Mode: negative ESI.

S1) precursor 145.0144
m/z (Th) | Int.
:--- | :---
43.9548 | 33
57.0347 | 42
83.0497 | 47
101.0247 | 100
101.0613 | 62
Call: Composition C5H5O5-; not identified further. Observed at 12.1 min. Collision energy 77.
Peaks: 57.0347: C3H5O-; 101.0247: C4H5O3-

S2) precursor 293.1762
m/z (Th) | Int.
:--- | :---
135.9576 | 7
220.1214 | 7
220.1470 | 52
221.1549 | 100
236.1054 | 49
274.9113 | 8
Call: Formula only (level 4): ion C17H25O4-; adduct uncertain. Observed at 11.7 min. Collision energy 77.
Peaks: 220.1470: C14H20O2-•; 221.1549: C14H21O2-; 236.1054: C13H16O4-•

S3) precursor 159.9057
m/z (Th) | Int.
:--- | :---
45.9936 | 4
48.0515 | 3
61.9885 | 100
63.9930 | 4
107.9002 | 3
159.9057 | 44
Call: No annotation. Observed at 8.0 min. Collision energy 77.

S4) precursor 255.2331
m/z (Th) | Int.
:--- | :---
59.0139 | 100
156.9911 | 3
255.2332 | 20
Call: Likely formula C16H32O2 ([M-H]-, ion C16H31O2-). Class: Fatty Acyls. Observed at 8.1 min. Collision energy 77.
Ranked candidates for C16H32O2 [M-H]-: Palmitic acid, CCCCCCCCCCCCCCCC(=O)O (0.30); Tetradecyl acetate, CCCCCCCCCCCCCCOC(C)=O (0.07); not listed (0.63)
Peaks: 59.0139: C2H3O2-; 255.2332: C16H31O2- precursor

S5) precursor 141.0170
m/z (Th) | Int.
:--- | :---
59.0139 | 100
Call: Composition C4H6NaO4-; not identified further. Another ion of the same compound would help confirm this. Observed at 11.9 min. Collision energy 77.
Peaks: 59.0139: C2H3O2-

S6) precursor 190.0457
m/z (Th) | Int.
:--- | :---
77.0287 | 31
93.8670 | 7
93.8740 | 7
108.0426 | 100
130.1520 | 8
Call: No annotation. Observed at 10.1 min. Collision energy 77.

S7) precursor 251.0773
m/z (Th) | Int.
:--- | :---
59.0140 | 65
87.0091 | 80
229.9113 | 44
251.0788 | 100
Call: Composition C9H15O8-; not identified further. Observed at 10.1 min. Collision energy 77.
Ranked candidates: [(2R,3R,4R,5R)-2,3,4,5,6-pentahydroxyhexyl] 2-oxopropanoate, CC(=O)C(=O)OCC(O)C(O)C(O)C(O)CO as [M-H]- (0.27); Diethyl tartrate, CCOC(=O)C(O)C(O)C(=O)OCC as [M+HCOO]- (0.09); COCC(O)C1OC(O)(C(=O)O)CC(O)C1O as [M-H]- (0.06); 4,6,7,8-tetrahydroxy-5-methoxy-2-oxooctanoic acid, COC(C(O)CC(=O)C(=O)O)C(O)C(O)CO as [M-H]- (0.06); not listed (0.52)
Peaks: 59.0140: C2H3O2-; 87.0091: C3H3O3-; 251.0788: C9H15O8- precursor

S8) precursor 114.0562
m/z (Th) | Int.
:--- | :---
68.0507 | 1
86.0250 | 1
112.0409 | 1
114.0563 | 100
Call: Composition C5H8NO2-; not identified further. Class: Carboxylic acids and derivatives. Observed at 7.2 min. Collision energy 77.
Peaks: 68.0507: C4H6N-; 86.0250: C3H4NO2-; 114.0563: C5H8NO2- precursor

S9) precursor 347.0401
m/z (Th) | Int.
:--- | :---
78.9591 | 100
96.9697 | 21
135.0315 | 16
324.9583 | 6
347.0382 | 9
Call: Inosine-5'-monophosphate, O=c1nc[nH]c2c1ncn2C1OC(COP(=O)(O)O)C(O)C1O; C10H13N4O8P, [M-H]-. No standard was run. Class: Purine nucleotides. Observed at 12.1 min. Collision energy 77.
Ranked candidates for C10H13N4O8P [M-H]-: Inosine-5'-monophosphate, O=c1nc[nH]c2c1ncn2C1OC(COP(=O)(O)O)C(O)C1O (0.91); not listed (0.09)
Peaks: 78.9591: O3P- metaphosphate; 96.9697: H2O4P- dihydrogen phosphate; 135.0315: C5H3N4O-; 347.0382: C10H12N4O8P- precursor

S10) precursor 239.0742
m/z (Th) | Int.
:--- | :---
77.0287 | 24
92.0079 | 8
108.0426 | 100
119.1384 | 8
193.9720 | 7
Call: Unknown. Observed at 10.3 min. Collision energy 77.

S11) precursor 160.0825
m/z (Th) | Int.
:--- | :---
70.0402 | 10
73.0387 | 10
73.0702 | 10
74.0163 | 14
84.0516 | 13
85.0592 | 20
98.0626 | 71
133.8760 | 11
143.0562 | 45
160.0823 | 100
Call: Not annotated. Observed at 11.1 min. Collision energy 77.

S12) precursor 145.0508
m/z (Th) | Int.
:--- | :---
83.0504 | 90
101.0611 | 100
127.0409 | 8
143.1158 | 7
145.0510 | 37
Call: Composition C6H9O4-; not identified further. Class: Fatty Acyls. Observed at 7.8 min. Collision energy 77.
Peaks: 83.0504: C5H7O-; 101.0611: C5H9O2-; 127.0409: C6H7O3-; 145.0510: C6H9O4- precursor

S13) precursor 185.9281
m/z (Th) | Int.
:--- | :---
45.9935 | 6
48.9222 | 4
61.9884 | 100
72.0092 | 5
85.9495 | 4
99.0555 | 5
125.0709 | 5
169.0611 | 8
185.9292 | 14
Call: Not annotated. Observed at 8.0 min. Collision energy 77.

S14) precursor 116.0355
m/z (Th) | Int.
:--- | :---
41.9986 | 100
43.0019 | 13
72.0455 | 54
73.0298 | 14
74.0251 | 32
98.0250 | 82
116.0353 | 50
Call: Composition C4H6NO3-; not identified further. Observed at 7.9 min. Collision energy 77.
Peaks: 41.9986: CNO-; 72.0455: C3H6NO-; 73.0298: C3H5O2-; 74.0251: C2H4NO2-; 98.0250: C4H4NO2-; 116.0353: C4H6NO3- precursor

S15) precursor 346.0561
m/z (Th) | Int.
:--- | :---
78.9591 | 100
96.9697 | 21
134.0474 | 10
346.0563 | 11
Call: Putatively adenosine 5'-monophosphate (C10H14N5O7P, [M-H]-): Nc1ncnc2c1ncn2C1OC(COP(=O)(O)O)C(O)C1O Ambiguous: 3'-AMP (Nc1ncnc2c1ncn2C1OC(CO)C(OP(=O)(O)O)C1O) fits too. Observed at 11.3 min. Collision energy 77.
Peaks: 78.9591: O3P-; 96.9697: H2O4P-; 134.0474: C5H4N5-; 346.0563: C10H13N5O7P- precursor

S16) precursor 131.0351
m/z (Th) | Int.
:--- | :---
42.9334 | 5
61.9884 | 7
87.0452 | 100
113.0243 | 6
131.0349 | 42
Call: Likely formula C5H8O4 ([M-H]-, ion C5H7O4-). Class: Fatty Acyls. Observed at 11.0 min. Collision energy 77.
Ranked candidates for C5H8O4 [M-H]-: Glutaric acid, O=C(O)CCCC(=O)O (0.40); Methylsuccinic acid, CC(CC(=O)O)C(=O)O (0.15); not listed (0.45)
Peaks: 87.0452: C4H7O2-; 113.0243: C5H5O3-; 131.0349: C5H7O4- precursor

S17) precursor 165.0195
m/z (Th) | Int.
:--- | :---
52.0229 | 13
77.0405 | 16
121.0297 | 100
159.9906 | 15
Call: Likely formula C8H6O4 ([M-H]-, ion C8H5O4-). Observed at 11.5 min. Collision energy 77.
Ranked candidates for C8H6O4 [M-H]-: Terephthalic acid, O=C(O)c1ccc(C(=O)O)cc1 (0.40); not listed (0.60)
Peaks: 77.0405: C6H5-; 121.0297: C7H5O2-

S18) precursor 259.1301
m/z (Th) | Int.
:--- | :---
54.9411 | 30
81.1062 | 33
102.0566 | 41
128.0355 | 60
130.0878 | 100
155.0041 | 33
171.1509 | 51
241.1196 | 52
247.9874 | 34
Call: Likely formula C11H20N2O5 ([M-H]-, ion C11H19N2O5-). Class: Carboxylic acids and derivatives. Observed at 10.2 min. Collision energy 77.
Ranked candidates for C11H20N2O5 [M-H]-: gamma-Glu-Ile, CCC(C)C(NC(=O)CCC(N)C(=O)O)C(=O)O (0.42); gamma-Glutamylleucine, CC(C)CC(NC(=O)CCC(N)C(=O)O)C(=O)O (0.12); Glu-Leu, CC(C)CC(NC(=O)C(N)CCC(=O)O)C(=O)O (0.10); not listed (0.36)
Peaks: 102.0566: C4H8NO2-; 128.0355: C5H6NO3-; 130.0878: C6H12NO2-; 171.1509: C9H19N2O-; 241.1196: C11H17N2O4-

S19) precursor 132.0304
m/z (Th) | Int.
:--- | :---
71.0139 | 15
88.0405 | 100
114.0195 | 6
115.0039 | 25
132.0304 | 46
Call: Aspartic acid, NC(CC(=O)O)C(=O)O; C4H7NO4, [M-H]-. No standard was run. Class: Carboxylic acids and derivatives. Observed at 11.6 min. Collision energy 77.
Ranked candidates for C4H7NO4 [M-H]-: Aspartic acid, NC(CC(=O)O)C(=O)O (0.97); not listed (0.03)
Peaks: 71.0139: C3H3O2-; 88.0405: C3H6NO2-; 114.0195: C4H4NO3-; 115.0039: C4H3O4-; 132.0304: C4H6NO4- precursor

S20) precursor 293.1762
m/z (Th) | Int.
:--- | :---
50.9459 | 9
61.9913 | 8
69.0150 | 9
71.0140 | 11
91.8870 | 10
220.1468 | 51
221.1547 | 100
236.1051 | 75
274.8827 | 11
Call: Unassigned. Observed at 10.9 min. Collision energy 77.

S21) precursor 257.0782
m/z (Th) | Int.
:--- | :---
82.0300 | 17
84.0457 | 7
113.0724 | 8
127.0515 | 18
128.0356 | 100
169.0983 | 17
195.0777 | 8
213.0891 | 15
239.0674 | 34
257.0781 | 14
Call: Composition C10H13N2O6-; not identified further. Class: Carboxylic acids and derivatives. Observed at 11.8 min. Collision energy 77.
Peaks: 82.0300: C4H4NO-; 84.0457: C4H6NO-; 113.0724: C5H9N2O-; 127.0515: C5H7N2O2-; 128.0356: C5H6NO3-; 169.0983: C8H13N2O2-; 195.0777: C9H11N2O3-; 213.0891: C9H13N2O4-; 239.0674: C10H11N2O5-; 257.0781: C10H13N2O6- precursor

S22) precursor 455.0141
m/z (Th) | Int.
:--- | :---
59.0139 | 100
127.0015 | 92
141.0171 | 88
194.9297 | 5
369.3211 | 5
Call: No confident match or formula. Observed at 9.2 min. Collision energy 77.

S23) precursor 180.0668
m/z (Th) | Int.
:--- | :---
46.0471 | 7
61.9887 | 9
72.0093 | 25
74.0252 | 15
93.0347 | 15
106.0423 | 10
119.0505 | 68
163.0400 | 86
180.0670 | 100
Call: Putatively Tyrosine (C9H11NO3, [M-H]-): C(N)(Cc1ccc(O)cc1)C(=O)O. Compound class: Organic acids and derivatives / Carboxylic acids and derivatives. Observed at 7.6 min. Collision energy 77.
Peaks: 72.0093: C2H2NO2-; 74.0252: C2H4NO2- glycinate; 93.0347: C6H5O-; 106.0423: C7H6O-•; 119.0505: C8H7O-; 163.0400: C9H7O3-; 180.0670: C9H10NO3- precursor

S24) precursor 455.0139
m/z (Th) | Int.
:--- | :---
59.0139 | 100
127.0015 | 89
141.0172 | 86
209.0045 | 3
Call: Unknown. Observed at 8.9 min. Collision energy 77.

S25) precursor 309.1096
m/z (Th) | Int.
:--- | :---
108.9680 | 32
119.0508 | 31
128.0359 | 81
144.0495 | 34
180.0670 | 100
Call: Composition C14H17N2O6-; not identified further. Class: Carboxylic acids and derivatives. Observed at 11.3 min. Collision energy 77.
Peaks: 119.0508: C8H7O-; 128.0359: C5H6NO3-; 180.0670: C9H10NO3-

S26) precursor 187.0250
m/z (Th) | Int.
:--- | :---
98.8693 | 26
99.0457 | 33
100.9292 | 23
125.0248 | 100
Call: Composition C7H7O6-; not identified further. Observed at 11.3 min. Collision energy 77.
Peaks: 99.0457: C5H7O2-; 125.0248: C6H5O3-

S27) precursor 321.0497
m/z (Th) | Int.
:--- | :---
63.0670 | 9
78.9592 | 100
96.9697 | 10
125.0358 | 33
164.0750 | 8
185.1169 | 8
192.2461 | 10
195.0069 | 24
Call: Composition C10H14N2O8P-; not identified further. Class: Pyrimidine nucleotides. Observed at 10.3 min. Collision energy 77.
Peaks: 78.9592: O3P-; 96.9697: H2O4P-; 125.0358: C5H5N2O2-; 195.0069: C5H8O6P-

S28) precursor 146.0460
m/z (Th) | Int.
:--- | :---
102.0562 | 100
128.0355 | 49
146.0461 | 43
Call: glutamic acid, NC(CCC(=O)O)C(=O)O; C5H9NO4, [M-H]-. No standard was run. Class: Carboxylic acids and derivatives. Observed at 11.5 min. Collision energy 77.
Ranked candidates for C5H9NO4 [M-H]-: glutamic acid, NC(CCC(=O)O)C(=O)O (0.96); not listed (0.04)
Peaks: 102.0562: C4H8NO2-; 128.0355: C5H6NO3-; 146.0461: C5H8NO4- precursor

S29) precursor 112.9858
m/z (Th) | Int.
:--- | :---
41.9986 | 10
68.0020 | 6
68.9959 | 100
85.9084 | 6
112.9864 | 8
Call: Likely formula C2HF3O2 ([M-H]-, ion C2F3O2-). Class: Carboxylic acids and derivatives. Observed at 8.5 min. Collision energy 77.
Ranked candidates for C2HF3O2 [M-H]-: Trifluoroacetic acid, O=C(O)C(F)(F)F (0.49); 2,2-difluoro-2-hydroxyacetyl fluoride, O=C(F)C(O)(F)F (0.09); 3,3,4-trifluorodioxetane, FC1OOC1(F)F (0.04); not listed (0.38)
Peaks: 68.9959: CF3-; 112.9864: C2F3O2- precursor

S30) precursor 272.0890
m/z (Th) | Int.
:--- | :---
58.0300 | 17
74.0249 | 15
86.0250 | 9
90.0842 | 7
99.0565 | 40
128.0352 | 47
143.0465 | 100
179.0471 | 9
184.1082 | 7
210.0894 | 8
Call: Composition C10H14N3O6-; not identified further. Class: Carboxylic acids and derivatives. Observed at 11.3 min. Collision energy 77.
Peaks: 58.0300: C2H4NO-; 74.0249: C2H4NO2-; 86.0250: C3H4NO2-; 99.0565: C4H7N2O-; 128.0352: C5H6NO3-; 143.0465: C5H7N2O3-; 179.0471: C8H7N2O3-; 210.0894: C9H12N3O3-

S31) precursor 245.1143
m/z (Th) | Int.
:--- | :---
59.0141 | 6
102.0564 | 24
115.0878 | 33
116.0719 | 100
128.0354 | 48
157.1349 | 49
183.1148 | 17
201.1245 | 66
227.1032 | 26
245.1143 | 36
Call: Putatively Val-Glu (C10H18N2O5, [M-H]-): CC(C)C(N)C(=O)NC(CCC(=O)O)C(=O)O. Belongs to Organic acids and derivatives / Carboxylic acids and derivatives. Observed at 11.3 min. Collision energy 77.
Peaks: 59.0141: C2H3O2- acetate or sugar cross-ring ion; 102.0564: C4H8NO2-; 115.0878: C5H11N2O-; 116.0719: C5H10NO2-; 128.0354: C5H6NO3-; 157.1349: C8H17N2O-; 183.1148: C9H15N2O2-; 201.1245: C9H17N2O3-; 227.1032: C10H15N2O4-; 245.1143: C10H17N2O5- precursor

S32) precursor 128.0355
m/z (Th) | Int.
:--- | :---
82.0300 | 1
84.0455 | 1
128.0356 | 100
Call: Composition C5H6NO3-; not identified further. Class: Carboxylic acids and derivatives. Observed at 7.6 min. Collision energy 77.
Peaks: 82.0300: C4H4NO-; 84.0455: C4H6NO-; 128.0356: C5H6NO3- precursor

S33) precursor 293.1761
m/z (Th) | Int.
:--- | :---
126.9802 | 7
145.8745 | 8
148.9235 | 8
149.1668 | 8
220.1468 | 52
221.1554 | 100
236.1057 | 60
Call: Precursor ion composition C17H25O4-; no structure assigned. Observed at 8.7 min. Collision energy 77.
Peaks: 220.1468: C14H20O2-•; 221.1554: C14H21O2-; 236.1057: C13H16O4-•

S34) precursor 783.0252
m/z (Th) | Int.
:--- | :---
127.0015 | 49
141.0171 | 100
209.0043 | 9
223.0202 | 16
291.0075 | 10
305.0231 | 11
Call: Unassigned. Observed at 8.9 min. Collision energy 77.

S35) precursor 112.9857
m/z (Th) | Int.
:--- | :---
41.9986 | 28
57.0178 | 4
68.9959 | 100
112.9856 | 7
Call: Likely formula C2HF3O2 ([M-H]-, ion C2F3O2-). Observed at 7.9 min. Collision energy 77.
Ranked candidates for C2HF3O2 [M-H]-: Trifluoroacetic acid, O=C(O)C(F)(F)F (0.49); 2,2-difluoro-2-hydroxyacetyl fluoride, O=C(F)C(O)(F)F (0.11); difluoromethyl carbonofluoridate, O=C(F)OC(F)F (0.06); not listed (0.34)
Peaks: 68.9959: CF3-; 112.9856: C2F3O2- precursor

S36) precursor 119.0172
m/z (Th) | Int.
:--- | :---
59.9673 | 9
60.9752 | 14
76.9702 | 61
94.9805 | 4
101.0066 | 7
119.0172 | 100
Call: Ion formula probably C4H7O2S-. Observed at 9.3 min. Collision energy 77.
Peaks: 60.9752: CHOS-; 76.9702: CHO2S-; 101.0066: C4H5OS-; 119.0172: C4H7O2S- precursor

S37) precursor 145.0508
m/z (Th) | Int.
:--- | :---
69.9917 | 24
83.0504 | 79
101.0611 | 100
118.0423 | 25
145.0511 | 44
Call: Composition C6H9O4-; not identified further. Class: Fatty Acyls. Observed at 11.9 min. Collision energy 77.
Peaks: 83.0504: C5H7O-; 101.0611: C5H9O2-; 145.0511: C6H9O4- precursor

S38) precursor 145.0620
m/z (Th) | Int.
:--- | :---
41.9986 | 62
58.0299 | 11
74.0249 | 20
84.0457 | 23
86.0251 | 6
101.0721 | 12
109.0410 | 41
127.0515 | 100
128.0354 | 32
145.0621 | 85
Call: C5H10N2O3, seen as [M-H]-. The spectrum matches Glutamine, C(N)(CCC(N)=O)C(=O)O (MSI level 2). Could also be Ala-gly (CC(N)C(=O)NCC(=O)O). Compound class: Carboxylic acids and derivatives. Observed at 9.9 min. Collision energy 77.
Peaks: 41.9986: CNO-; 58.0299: C2H4NO-; 74.0249: C2H4NO2-; 84.0457: C4H6NO-; 86.0251: C3H4NO2-; 101.0721: C4H9N2O-; 109.0410: C5H5N2O-; 127.0515: C5H7N2O2-; 128.0354: C5H6NO3-; 145.0621: C5H9N2O3- precursor

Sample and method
Organism or sample type: Escherichia coli
Acquired on: Thermo Orbitrap Exploris 240
Preparation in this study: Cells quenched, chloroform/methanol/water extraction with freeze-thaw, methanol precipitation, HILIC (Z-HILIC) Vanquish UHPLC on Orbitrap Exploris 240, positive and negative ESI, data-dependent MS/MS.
Strain: clinical isolate
Material: bacterial cell pellet
Dose: 4x MIC
Time: 0 h
Study: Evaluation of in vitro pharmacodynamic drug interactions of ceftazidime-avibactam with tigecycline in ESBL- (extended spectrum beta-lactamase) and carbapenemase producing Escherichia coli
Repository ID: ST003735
